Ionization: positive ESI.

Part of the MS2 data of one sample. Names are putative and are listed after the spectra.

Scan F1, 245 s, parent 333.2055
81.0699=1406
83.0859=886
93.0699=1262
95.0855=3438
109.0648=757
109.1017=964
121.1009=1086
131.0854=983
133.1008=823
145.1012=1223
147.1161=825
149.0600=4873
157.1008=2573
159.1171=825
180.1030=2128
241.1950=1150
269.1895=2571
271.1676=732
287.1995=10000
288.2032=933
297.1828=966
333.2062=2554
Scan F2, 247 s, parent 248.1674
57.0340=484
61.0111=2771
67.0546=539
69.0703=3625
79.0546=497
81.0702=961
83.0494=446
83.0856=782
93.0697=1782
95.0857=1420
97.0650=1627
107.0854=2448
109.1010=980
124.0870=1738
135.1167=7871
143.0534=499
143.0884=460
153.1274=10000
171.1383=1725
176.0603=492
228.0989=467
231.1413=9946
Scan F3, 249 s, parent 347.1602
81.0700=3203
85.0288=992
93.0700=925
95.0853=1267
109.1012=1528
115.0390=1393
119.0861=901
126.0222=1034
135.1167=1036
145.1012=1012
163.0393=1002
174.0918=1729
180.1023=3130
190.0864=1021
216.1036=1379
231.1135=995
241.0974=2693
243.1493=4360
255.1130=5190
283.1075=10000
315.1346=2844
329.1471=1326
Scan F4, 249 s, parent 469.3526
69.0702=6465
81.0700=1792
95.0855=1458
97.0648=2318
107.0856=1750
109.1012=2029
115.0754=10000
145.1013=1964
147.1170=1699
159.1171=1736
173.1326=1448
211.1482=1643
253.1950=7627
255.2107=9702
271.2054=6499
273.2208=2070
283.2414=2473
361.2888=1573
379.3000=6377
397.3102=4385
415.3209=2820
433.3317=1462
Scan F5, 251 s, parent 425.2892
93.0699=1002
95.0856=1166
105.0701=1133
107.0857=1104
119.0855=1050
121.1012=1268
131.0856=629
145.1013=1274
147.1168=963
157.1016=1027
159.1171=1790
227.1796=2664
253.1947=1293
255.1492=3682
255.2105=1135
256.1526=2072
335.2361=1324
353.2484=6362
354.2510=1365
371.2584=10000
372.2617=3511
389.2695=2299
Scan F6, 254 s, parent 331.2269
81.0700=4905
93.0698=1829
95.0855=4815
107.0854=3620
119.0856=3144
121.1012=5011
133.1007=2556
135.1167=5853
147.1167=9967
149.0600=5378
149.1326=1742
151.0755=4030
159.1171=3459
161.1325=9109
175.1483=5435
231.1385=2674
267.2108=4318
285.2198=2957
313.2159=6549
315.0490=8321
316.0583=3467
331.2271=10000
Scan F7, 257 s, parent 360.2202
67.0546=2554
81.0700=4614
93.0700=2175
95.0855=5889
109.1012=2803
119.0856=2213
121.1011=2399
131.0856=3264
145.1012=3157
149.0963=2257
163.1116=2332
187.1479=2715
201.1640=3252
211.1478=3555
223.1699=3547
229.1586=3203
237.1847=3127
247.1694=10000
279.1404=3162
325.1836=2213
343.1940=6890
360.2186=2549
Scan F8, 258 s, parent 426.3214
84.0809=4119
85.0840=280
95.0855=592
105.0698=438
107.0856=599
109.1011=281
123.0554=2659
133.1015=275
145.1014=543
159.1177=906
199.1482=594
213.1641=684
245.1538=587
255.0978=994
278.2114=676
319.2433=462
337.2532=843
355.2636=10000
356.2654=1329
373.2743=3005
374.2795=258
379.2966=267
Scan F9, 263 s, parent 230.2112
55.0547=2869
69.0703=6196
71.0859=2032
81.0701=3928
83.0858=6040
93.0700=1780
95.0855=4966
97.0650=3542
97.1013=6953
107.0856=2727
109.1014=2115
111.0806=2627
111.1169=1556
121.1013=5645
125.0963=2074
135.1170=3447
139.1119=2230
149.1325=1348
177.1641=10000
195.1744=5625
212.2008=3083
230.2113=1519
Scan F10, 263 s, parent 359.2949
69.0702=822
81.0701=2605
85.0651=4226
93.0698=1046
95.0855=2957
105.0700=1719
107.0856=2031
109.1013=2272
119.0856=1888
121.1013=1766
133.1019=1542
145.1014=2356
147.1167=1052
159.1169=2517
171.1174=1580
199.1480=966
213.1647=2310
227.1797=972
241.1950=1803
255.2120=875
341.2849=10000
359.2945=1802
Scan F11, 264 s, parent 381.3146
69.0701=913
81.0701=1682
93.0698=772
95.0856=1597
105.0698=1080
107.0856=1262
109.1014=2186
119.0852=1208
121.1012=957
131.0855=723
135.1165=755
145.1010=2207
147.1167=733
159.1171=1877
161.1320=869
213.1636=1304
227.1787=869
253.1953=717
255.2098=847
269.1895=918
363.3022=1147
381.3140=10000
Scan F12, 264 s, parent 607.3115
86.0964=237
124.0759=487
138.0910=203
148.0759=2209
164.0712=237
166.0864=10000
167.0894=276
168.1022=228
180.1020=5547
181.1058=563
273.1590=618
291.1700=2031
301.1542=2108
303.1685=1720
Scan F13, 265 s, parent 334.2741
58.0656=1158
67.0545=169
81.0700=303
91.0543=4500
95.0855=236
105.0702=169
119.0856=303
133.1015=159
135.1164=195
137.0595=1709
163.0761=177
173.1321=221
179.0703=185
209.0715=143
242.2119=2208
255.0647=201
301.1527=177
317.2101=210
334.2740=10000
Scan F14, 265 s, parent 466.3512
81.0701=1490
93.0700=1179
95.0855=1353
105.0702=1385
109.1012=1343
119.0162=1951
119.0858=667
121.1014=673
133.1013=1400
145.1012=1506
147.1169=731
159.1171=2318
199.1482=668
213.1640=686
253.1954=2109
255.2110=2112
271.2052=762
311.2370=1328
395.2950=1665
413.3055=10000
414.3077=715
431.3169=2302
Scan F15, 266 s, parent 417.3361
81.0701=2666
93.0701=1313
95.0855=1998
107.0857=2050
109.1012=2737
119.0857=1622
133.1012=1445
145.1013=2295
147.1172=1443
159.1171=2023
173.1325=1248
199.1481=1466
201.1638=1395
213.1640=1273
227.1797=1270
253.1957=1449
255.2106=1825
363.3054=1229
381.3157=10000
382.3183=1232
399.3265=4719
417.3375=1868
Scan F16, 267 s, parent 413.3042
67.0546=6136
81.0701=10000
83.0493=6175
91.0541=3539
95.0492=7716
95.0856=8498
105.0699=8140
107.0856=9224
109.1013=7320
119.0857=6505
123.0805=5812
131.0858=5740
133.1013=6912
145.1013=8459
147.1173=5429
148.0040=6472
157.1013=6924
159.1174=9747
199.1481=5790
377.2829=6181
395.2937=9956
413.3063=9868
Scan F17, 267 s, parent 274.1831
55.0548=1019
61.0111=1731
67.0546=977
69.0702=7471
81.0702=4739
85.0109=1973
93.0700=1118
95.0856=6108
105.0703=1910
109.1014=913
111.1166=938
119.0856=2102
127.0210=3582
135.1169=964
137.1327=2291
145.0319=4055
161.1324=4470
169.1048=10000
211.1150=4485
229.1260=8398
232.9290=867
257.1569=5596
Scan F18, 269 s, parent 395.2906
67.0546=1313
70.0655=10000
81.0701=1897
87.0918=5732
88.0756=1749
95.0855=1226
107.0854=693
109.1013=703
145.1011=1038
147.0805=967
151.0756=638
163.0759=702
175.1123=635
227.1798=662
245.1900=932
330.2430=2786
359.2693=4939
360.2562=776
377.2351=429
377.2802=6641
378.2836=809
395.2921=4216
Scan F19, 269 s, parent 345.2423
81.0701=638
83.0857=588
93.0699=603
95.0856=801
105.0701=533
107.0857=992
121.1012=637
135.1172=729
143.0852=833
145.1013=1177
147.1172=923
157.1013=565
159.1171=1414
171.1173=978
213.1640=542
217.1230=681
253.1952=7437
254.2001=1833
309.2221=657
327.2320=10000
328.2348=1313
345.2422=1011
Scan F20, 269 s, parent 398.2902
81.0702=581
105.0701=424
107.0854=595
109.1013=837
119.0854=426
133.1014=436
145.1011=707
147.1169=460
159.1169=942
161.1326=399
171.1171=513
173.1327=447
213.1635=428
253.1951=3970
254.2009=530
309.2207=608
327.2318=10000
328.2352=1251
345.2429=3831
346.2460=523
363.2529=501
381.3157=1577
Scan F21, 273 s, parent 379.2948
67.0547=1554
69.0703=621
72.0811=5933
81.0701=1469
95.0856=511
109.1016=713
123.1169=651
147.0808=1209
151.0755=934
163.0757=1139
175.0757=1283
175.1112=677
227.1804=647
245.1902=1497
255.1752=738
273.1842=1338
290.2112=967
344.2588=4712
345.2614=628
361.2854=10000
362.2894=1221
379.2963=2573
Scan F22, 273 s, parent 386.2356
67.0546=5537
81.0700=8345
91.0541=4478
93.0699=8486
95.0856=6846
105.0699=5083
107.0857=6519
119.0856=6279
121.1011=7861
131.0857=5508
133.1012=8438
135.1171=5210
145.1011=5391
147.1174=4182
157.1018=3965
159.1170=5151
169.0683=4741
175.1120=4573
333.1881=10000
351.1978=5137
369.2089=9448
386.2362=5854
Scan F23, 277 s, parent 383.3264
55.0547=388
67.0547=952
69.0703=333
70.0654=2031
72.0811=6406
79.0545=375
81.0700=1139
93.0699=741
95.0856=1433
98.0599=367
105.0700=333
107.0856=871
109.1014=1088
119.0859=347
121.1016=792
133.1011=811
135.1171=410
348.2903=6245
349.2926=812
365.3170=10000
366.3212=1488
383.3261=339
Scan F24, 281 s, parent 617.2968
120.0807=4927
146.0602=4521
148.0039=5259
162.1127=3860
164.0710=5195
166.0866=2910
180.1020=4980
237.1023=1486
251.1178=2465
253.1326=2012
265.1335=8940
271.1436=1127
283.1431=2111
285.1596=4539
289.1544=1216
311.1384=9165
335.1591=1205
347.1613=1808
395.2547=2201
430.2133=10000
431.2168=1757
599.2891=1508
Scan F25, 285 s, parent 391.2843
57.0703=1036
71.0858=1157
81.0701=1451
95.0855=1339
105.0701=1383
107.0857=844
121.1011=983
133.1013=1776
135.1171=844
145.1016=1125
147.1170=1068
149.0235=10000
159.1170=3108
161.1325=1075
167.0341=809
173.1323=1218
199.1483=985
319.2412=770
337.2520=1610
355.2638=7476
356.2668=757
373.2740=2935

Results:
F1 (333.2055): Ion C20H29O4+, likely [M+H]+ of C20H28O4; structure open. Estimated probability 0.93.
Ranked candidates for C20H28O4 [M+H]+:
  Gibberellin A12, C=C1CC23CC1CCC2C1(C)CCCC(C)(C(=O)O)C1C3C(=O)O: 0.39
  pinusolidic acid, C=C1CCC2C(C)(C(=O)O)CCCC2(C)C1CCC1=CCOC1=O: 0.07
  CC1CCC2(C)C(C(=O)O)=CCCC2C1(C)CCC1=CC(=O)OC1: 0.05
  CC1CCC2C3(C)CCCC2(OC3=O)C1(C)CCC1=CC(=O)OC1: 0.04
  CC1CCC2(C)C(C(=O)O)=CCCC2C1(C)CCC1=CCOC1=O: 0.03
  not listed: 0.42
Fragment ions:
  81.0699 = C6H9+
  83.0859 = C6H11+
  93.0699 = C7H9+
  95.0855 = C7H11+
  109.0648 = C7H9O+
  109.1017 = C8H13+
  121.1009 = C9H13+
  131.0854 = C10H11+
  133.1008 = C10H13+
  145.1012 = C11H13+
  147.1161 = C11H15+
  149.0600 = C9H9O2+
  157.1008 = C12H13+
  159.1171 = C12H15+
  241.1950 = C18H25+
  269.1895 = C19H25O+
  287.1995 = C19H27O2+
  333.2062 = C20H29O4+ precursor
F2 (248.1674): Ion formula C12H26NO2S+; adduct and structure open.
Fragment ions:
  57.0340 = C3H5O+
  61.0111 = C2H5S+
  67.0546 = C5H7+
  69.0703 = C5H9+
  79.0546 = C6H7+
  81.0702 = C6H9+
  83.0494 = C5H7O+
  83.0856 = C6H11+
  93.0697 = C7H9+
  95.0857 = C7H11+
  97.0650 = C6H9O+
  107.0854 = C8H11+
  109.1010 = C8H13+
  135.1167 = C10H15+
  143.0884 = C8H15S+
  153.1274 = C10H17O+
  171.1383 = C10H19O2+
  231.1413 = C12H23O2S+
F3 (347.1602): Ion C18H23N2O5+, likely [M+H]+ of C18H22N2O5; structure open.
Fragment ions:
  81.0700 = C6H9+
  85.0288 = C4H5O2+
  93.0700 = C7H9+
  95.0853 = C7H11+
  109.1012 = C8H13+
  115.0390 = C5H7O3+
  119.0861 = C9H11+
  135.1167 = C10H15+
  145.1012 = C11H13+
  163.0393 = C9H7O3+
  174.0918 = C11H12NO+
  180.1023 = C10H14NO2+
  190.0864 = C11H12NO2+
  231.1135 = C13H15N2O2+
  241.0974 = C14H13N2O2+
  243.1493 = C15H19N2O+
  255.1130 = C15H15N2O2+
  283.1075 = C16H15N2O3+
  315.1346 = C17H19N2O4+
F4 (469.3526): Ion C27H49O6+, likely [M+H]+ of C27H48O6; structure open. Class: Steroids and steroid derivatives.
Fragment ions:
  69.0702 = C5H9+
  81.0700 = C6H9+
  95.0855 = C7H11+
  97.0648 = C6H9O+
  107.0856 = C8H11+
  109.1012 = C8H13+
  115.0754 = C6H11O2+
  145.1013 = C11H13+
  147.1170 = C11H15+
  159.1171 = C12H15+
  173.1326 = C13H17+
  211.1482 = C16H19+
  253.1950 = C19H25+
  255.2107 = C19H27+
  379.3000 = C27H39O+
  397.3102 = C27H41O2+
  415.3209 = C27H43O3+
  433.3317 = C27H45O4+
F5 (425.2892): Ion C24H41O6+, likely [M+H]+ of C24H40O6; structure open. Class: Steroids and steroid derivatives. Estimated probability 0.92.
Fragment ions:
  93.0699 = C7H9+
  95.0856 = C7H11+
  105.0701 = C8H9+
  107.0857 = C8H11+
  119.0855 = C9H11+
  121.1012 = C9H13+
  131.0856 = C10H11+
  145.1013 = C11H13+
  147.1168 = C11H15+
  157.1016 = C12H13+
  159.1171 = C12H15+
  227.1796 = C17H23+
  335.2361 = C24H31O+
  353.2484 = C24H33O2+
  371.2584 = C24H35O3+
  389.2695 = C24H37O4+
F6 (331.2269): Ion formula C21H31O3+; adduct and structure open. Class: Steroids and steroid derivatives. Estimated probability 0.99.
Fragment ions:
  81.0700 = C6H9+
  93.0698 = C7H9+
  95.0855 = C7H11+
  107.0854 = C8H11+
  119.0856 = C9H11+
  121.1012 = C9H13+
  133.1007 = C10H13+
  135.1167 = C10H15+
  147.1167 = C11H15+
  149.0600 = C9H9O2+
  149.1326 = C11H17+
  151.0755 = C9H11O2+
  159.1171 = C12H15+
  161.1325 = C12H17+
  175.1483 = C13H19+
  231.1385 = C15H19O2+
  267.2108 = C20H27+
  313.2159 = C21H29O2+
  331.2271 = C21H31O3+ precursor
F7 (360.2202): Best ion formula, uncertain: C18H34NO4S+. Estimated probability 0.76.
Fragment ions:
  67.0546 = C5H7+
  81.0700 = C6H9+
  93.0700 = C7H9+
  95.0855 = C7H11+
  109.1012 = C8H13+
  119.0856 = C9H11+
  121.1011 = C9H13+
  131.0856 = C10H11+
  145.1012 = C11H13+
  149.0963 = C10H13O+
  163.1116 = C11H15O+
  187.1479 = C14H19+
  201.1640 = C15H21+
  211.1478 = C16H19+
  223.1699 = C14H23O2+
  229.1586 = C16H21O+
  237.1847 = C15H25O2+
  247.1694 = C16H23O2+
  279.1404 = C16H23O2S+
  325.1836 = C18H29O3S+
  343.1940 = C18H31O4S+
  360.2186 = C18H34NO4S+ precursor
F8 (426.3214): Ion formula C24H44NO5+; adduct and structure open. Class: Steroids and steroid derivatives.
Fragment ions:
  95.0855 = C7H11+
  105.0698 = C8H9+
  107.0856 = C8H11+
  145.1014 = C11H13+
  159.1177 = C12H15+
  199.1482 = C15H19+
  213.1641 = C16H21+
  278.2114 = C17H28NO2+
  337.2532 = C24H33O+
  355.2636 = C24H35O2+
  373.2743 = C24H37O3+
F9 (230.2112): Ion formula C13H28NO2+; adduct and structure open. Class: Fatty Acyls.
Fragment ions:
  55.0547 = C4H7+
  69.0703 = C5H9+
  71.0859 = C5H11+
  81.0701 = C6H9+
  83.0858 = C6H11+
  93.0700 = C7H9+
  95.0855 = C7H11+
  97.0650 = C6H9O+
  97.1013 = C7H13+
  107.0856 = C8H11+
  109.1014 = C8H13+
  111.0806 = C7H11O+
  111.1169 = C8H15+
  121.1013 = C9H13+
  125.0963 = C8H13O+
  135.1170 = C10H15+
  149.1325 = C11H17+
  177.1641 = C13H21+
  195.1744 = C13H23O+
  212.2008 = C13H26NO+
  230.2113 = C13H28NO2+ precursor
F10 (359.2949): Ion formula C24H39O2+; adduct and structure open. Class: Steroids and steroid derivatives. Estimated probability 1.00.
Fragment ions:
  69.0702 = C5H9+
  81.0701 = C6H9+
  85.0651 = C5H9O+
  93.0698 = C7H9+
  95.0855 = C7H11+
  105.0700 = C8H9+
  107.0856 = C8H11+
  109.1013 = C8H13+
  119.0856 = C9H11+
  121.1013 = C9H13+
  133.1019 = C10H13+
  145.1014 = C11H13+
  147.1167 = C11H15+
  159.1169 = C12H15+
  171.1174 = C13H15+
  199.1480 = C15H19+
  213.1647 = C16H21+
  227.1797 = C17H23+
  241.1950 = C18H25+
  255.2120 = C19H27+
  341.2849 = C24H37O+
  359.2945 = C24H39O2+ precursor
F11 (381.3146): Ion formula C27H41O+; adduct and structure open. Class: Steroids and steroid derivatives. May be an in-source fragment. Co-elutes with F15, which gives this ion as a fragment: possibly formed in the source.
Fragment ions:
  69.0701 = C5H9+
  81.0701 = C6H9+
  93.0698 = C7H9+
  95.0856 = C7H11+
  105.0698 = C8H9+
  107.0856 = C8H11+
  109.1014 = C8H13+
  119.0852 = C9H11+
  121.1012 = C9H13+
  131.0855 = C10H11+
  135.1165 = C10H15+
  145.1010 = C11H13+
  147.1167 = C11H15+
  159.1171 = C12H15+
  161.1320 = C12H17+
  213.1636 = C16H21+
  227.1787 = C17H23+
  253.1953 = C19H25+
  255.2098 = C19H27+
  269.1895 = C19H25O+
  381.3140 = C27H41O+ precursor
F12 (607.3115): Ion formula C33H43N4O7+; adduct and structure open. Class: Tetrapyrroles and derivatives. Estimated probability 0.97.
Fragment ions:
  124.0759 = C7H10NO+
  148.0759 = C9H10NO+
  166.0864 = C9H12NO2+
  180.1020 = C10H14NO2+
  273.1590 = C16H21N2O2+
  291.1700 = C16H23N2O3+
  301.1542 = C17H21N2O3+
F13 (334.2741): Ion C21H36NO2+, likely [M]+ of C21H36NO2; structure open. Class: Benzene and substituted derivatives. Estimated probability 0.91.
Ranked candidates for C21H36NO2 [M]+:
  C[N+](C)(CCCCCCCCCCCC(=O)O)Cc1ccccc1 (in silico): 0.22
  not listed: 0.78
Fragment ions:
  58.0656 = C3H8N+
  81.0700 = C6H9+
  91.0543 = C7H7+
  95.0855 = C7H11+
  119.0856 = C9H11+
  135.1164 = C10H15+
  137.0595 = C8H9O2+
  173.1321 = C13H17+
  242.2119 = C14H28NO2+
  334.2740 = C21H36NO2+ precursor
F14 (466.3512): Ion C27H48NO5+, likely [M+NH4]+ of C27H44O5; structure open. Estimated probability 0.95.
Ranked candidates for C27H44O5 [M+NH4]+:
  CC(=CCCC(C)C1CCC2C3C(O)CC4CC(O)CCC4(C)C3CC(O)C12C)C(=O)O: 0.07
  CC(CCC(O)C(C)C(=O)O)C1CCC2C3C(O)C=C4CC(O)CCC4(C)C3CCC12C: 0.07
  not listed: 0.86
Fragment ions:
  81.0701 = C6H9+
  93.0700 = C7H9+
  95.0855 = C7H11+
  105.0702 = C8H9+
  109.1012 = C8H13+
  119.0858 = C9H11+
  121.1014 = C9H13+
  133.1013 = C10H13+
  145.1012 = C11H13+
  147.1169 = C11H15+
  159.1171 = C12H15+
  199.1482 = C15H19+
  213.1640 = C16H21+
  253.1954 = C19H25+
  255.2110 = C19H27+
  395.2950 = C27H39O2+
  413.3055 = C27H41O3+
  431.3169 = C27H43O4+
F15 (417.3361): Ion formula C27H45O3+; adduct and structure open. Class: Steroids and steroid derivatives. Estimated probability 1.00.
Fragment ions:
  81.0701 = C6H9+
  93.0701 = C7H9+
  95.0855 = C7H11+
  107.0857 = C8H11+
  109.1012 = C8H13+
  119.0857 = C9H11+
  133.1012 = C10H13+
  145.1013 = C11H13+
  147.1172 = C11H15+
  159.1171 = C12H15+
  173.1325 = C13H17+
  199.1481 = C15H19+
  201.1638 = C15H21+
  213.1640 = C16H21+
  227.1797 = C17H23+
  255.2106 = C19H27+
  363.3054 = C27H39+
  381.3157 = C27H41O+
  399.3265 = C27H43O2+
  417.3375 = C27H45O3+ precursor
F16 (413.3042): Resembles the [M+H-H2O]+ spectrum of 9-acetyl-17-hydroxy-10,14-dimethyl-20-oxahexacyclo[11.9.0.0<2,10>.0<4,9>.0<14, 19>.0<19,21>]docosane (CC(=O)C12CCCCC1CC1C3CC4OC45CC(O)CCC5(C)C3CCC12C, m/z 369.2788); the precursor differs by +C2H4O. That gives C27H41O3+. The formula is firmer than the structure. May be an in-source fragment of F14.
Fragment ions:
  67.0546 = C5H7+
  81.0701 = C6H9+
  91.0541 = C7H7+
  95.0856 = C7H11+
  105.0699 = C8H9+
  107.0856 = C8H11+
  109.1013 = C8H13+
  119.0857 = C9H11+
  123.0805 = C8H11O+
  131.0858 = C10H11+
  133.1013 = C10H13+
  145.1013 = C11H13+
  147.1173 = C11H15+
  157.1013 = C12H13+
  159.1174 = C12H15+
  199.1481 = C15H19+
  377.2829 = C27H37O+
  395.2937 = C27H39O2+
  413.3063 = C27H41O3+ precursor
F17 (274.1831): Ion formula C14H28NO2S+; adduct and structure open. Estimated probability 0.93.
Fragment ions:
  55.0548 = C4H7+
  61.0111 = C2H5S+
  67.0546 = C5H7+
  69.0702 = C5H9+
  81.0702 = C6H9+
  85.0109 = C4H5S+
  93.0700 = C7H9+
  95.0856 = C7H11+
  105.0703 = C8H9+
  109.1014 = C8H13+
  111.1166 = C8H15+
  119.0856 = C9H11+
  127.0210 = C6H7OS+
  135.1169 = C10H15+
  137.1327 = C10H17+
  145.0319 = C6H9O2S+
  161.1324 = C12H17+
  169.1048 = C10H17S+
  211.1150 = C12H19OS+
  229.1260 = C12H21O2S+
  257.1569 = C14H25O2S+
F18 (395.2906): Ion formula C22H39N2O4+; adduct and structure open.
Fragment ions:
  67.0546 = C5H7+
  70.0655 = C4H8N+
  81.0701 = C6H9+
  87.0918 = C4H11N2+
  88.0756 = C4H10NO+
  95.0855 = C7H11+
  107.0854 = C8H11+
  109.1013 = C8H13+
  145.1011 = C11H13+
  147.0805 = C10H11O+
  151.0756 = C9H11O2+
  163.0759 = C10H11O2+
  175.1123 = C12H15O+
  245.1900 = C17H25O+
  330.2430 = C21H32NO2+
  359.2693 = C22H35N2O2+
  377.2802 = C22H37N2O3+
  395.2921 = C22H39N2O4+ precursor
F19 (345.2423): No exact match. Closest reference: a known compound, CC(CCCC(=O)O)C1CCC2C3C(O)CC4CC(O)CCC4(C)C3CC(O)C12C ([M+H-2H2O]+ 387.2894), shifted by -42.0470 (-C3H6). That gives C22H33O3+. The scaffold is a hypothesis. May be an in-source fragment of F20.
Fragment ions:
  93.0699 = C7H9+
  95.0856 = C7H11+
  105.0701 = C8H9+
  107.0857 = C8H11+
  121.1012 = C9H13+
  135.1172 = C10H15+
  143.0852 = C11H11+
  145.1013 = C11H13+
  147.1172 = C11H15+
  157.1013 = C12H13+
  159.1171 = C12H15+
  171.1173 = C13H15+
  213.1640 = C16H21+
  217.1230 = C14H17O2+
  253.1952 = C19H25+
  309.2221 = C22H29O+
  327.2320 = C22H31O2+
  345.2422 = C22H33O3+ precursor
F20 (398.2902): Ion formula C22H40NO5+; adduct and structure open. Class: Steroids and steroid derivatives. Estimated probability 1.00.
Fragment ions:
  81.0702 = C6H9+
  105.0701 = C8H9+
  107.0854 = C8H11+
  109.1013 = C8H13+
  119.0854 = C9H11+
  133.1014 = C10H13+
  145.1011 = C11H13+
  147.1169 = C11H15+
  159.1169 = C12H15+
  171.1171 = C13H15+
  173.1327 = C13H17+
  213.1635 = C16H21+
  253.1951 = C19H25+
  309.2207 = C22H29O+
  327.2318 = C22H31O2+
  345.2429 = C22H33O3+
  363.2529 = C22H35O4+
F21 (379.2948): Ion C22H39N2O3+, likely [M+H]+ of C22H38N2O3; structure open. Estimated probability 0.89.
Fragment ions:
  67.0547 = C5H7+
  69.0703 = C5H9+
  72.0811 = C4H10N+
  81.0701 = C6H9+
  95.0856 = C7H11+
  109.1016 = C8H13+
  123.1169 = C9H15+
  147.0808 = C10H11O+
  151.0755 = C9H11O2+
  163.0757 = C10H11O2+
  175.0757 = C11H11O2+
  175.1112 = C12H15O+
  245.1902 = C17H25O+
  290.2112 = C18H28NO2+
  344.2588 = C22H34NO2+
  361.2854 = C22H37N2O2+
  379.2963 = C22H39N2O3+ precursor
F22 (386.2356): Ion formula C20H36NO4S+; adduct and structure open.
Fragment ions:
  67.0546 = C5H7+
  81.0700 = C6H9+
  91.0541 = C7H7+
  93.0699 = C7H9+
  95.0856 = C7H11+
  105.0699 = C8H9+
  107.0857 = C8H11+
  119.0856 = C9H11+
  121.1011 = C9H13+
  131.0857 = C10H11+
  133.1012 = C10H13+
  135.1171 = C10H15+
  145.1011 = C11H13+
  147.1174 = C11H15+
  157.1018 = C12H13+
  159.1170 = C12H15+
  169.0683 = C9H13OS+
  175.1120 = C12H15O+
  333.1881 = C20H29O2S+
  351.1978 = C20H31O3S+
  369.2089 = C20H33O4S+
  386.2362 = C20H36NO4S+ precursor
F23 (383.3264): Ion C22H43N2O3+, likely [M+H]+ of C22H42N2O3; structure open. Estimated probability 0.98.
Fragment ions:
  67.0547 = C5H7+
  70.0654 = C4H8N+
  72.0811 = C4H10N+
  81.0700 = C6H9+
  93.0699 = C7H9+
  95.0856 = C7H11+
  107.0856 = C8H11+
  109.1014 = C8H13+
  121.1016 = C9H13+
  133.1011 = C10H13+
  135.1171 = C10H15+
  348.2903 = C22H38NO2+
  365.3170 = C22H41N2O2+
  383.3261 = C22H43N2O3+ precursor
F24 (617.2968): Ion C34H41N4O7+, likely [M+H]+ of C34H40N4O7; structure open. Estimated probability 0.96.
Ranked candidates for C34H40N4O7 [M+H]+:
  C=CC1=C(C)C(Cc2[nH]c(C3c4[nH]c(Cc5[nH]c(C=O)c(C)c5CC)c(C)c4C(O)C3C(=O)O)c(CCC(=O)O)c2C)NC1=O (in silico): 0.11
  not listed: 0.89
Fragment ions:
  120.0807 = C8H10N+
  146.0602 = C9H8NO+
  162.1127 = C7H16NO3+
  164.0710 = C9H10NO2+
  166.0866 = C9H12NO2+
  180.1020 = C10H14NO2+
  237.1023 = C15H13N2O+
  251.1178 = C16H15N2O+
  265.1335 = C17H17N2O+
  271.1436 = C16H19N2O2+
  285.1596 = C17H21N2O2+
  289.1544 = C16H21N2O3+
  311.1384 = C18H19N2O3+
  335.1591 = C17H23N2O5+
  347.1613 = C18H23N2O5+
  430.2133 = C26H28N3O3+
  599.2891 = C34H39N4O6+
F25 (391.2843): Ion formula C24H39O4+; adduct and structure open. Class: Steroids and steroid derivatives.
Fragment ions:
  57.0703 = C4H9+
  71.0858 = C5H11+
  81.0701 = C6H9+
  95.0855 = C7H11+
  105.0701 = C8H9+
  107.0857 = C8H11+
  121.1011 = C9H13+
  133.1013 = C10H13+
  135.1171 = C10H15+
  145.1016 = C11H13+
  147.1170 = C11H15+
  149.0235 = C8H5O3+
  159.1170 = C12H15+
  161.1325 = C12H17+
  167.0341 = C8H7O4+
  173.1323 = C13H17+
  199.1483 = C15H19+
  319.2412 = C24H31+
  337.2520 = C24H33O+
  355.2638 = C24H35O2+
  373.2740 = C24H37O3+
